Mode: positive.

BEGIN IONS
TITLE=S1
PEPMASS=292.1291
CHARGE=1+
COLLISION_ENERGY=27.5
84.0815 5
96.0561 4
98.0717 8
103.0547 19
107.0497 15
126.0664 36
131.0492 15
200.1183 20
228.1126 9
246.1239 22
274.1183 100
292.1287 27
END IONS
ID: The ion is C14H18N3O4+.
Fragment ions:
  84.0815 C5H10N+
  96.0561 C4H6N3+
  98.0717 C4H8N3+
  103.0547 C8H7+
  107.0497 C7H7O+
  126.0664 C5H8N3O+
  131.0492 C9H7O+
  200.1183 C12H14N3+ (loss of C2H4O4)
  228.1126 C13H14N3O+ (loss of CH2O2 + H2O)
  246.1239 C13H16N3O2+ (loss of CH2O2)
  274.1183 C14H16N3O3+ (loss of H2O)
  292.1287 precursor

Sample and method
Organism listed for the study: Astragalus membranaceus
Instrument: Q Exactive
Project: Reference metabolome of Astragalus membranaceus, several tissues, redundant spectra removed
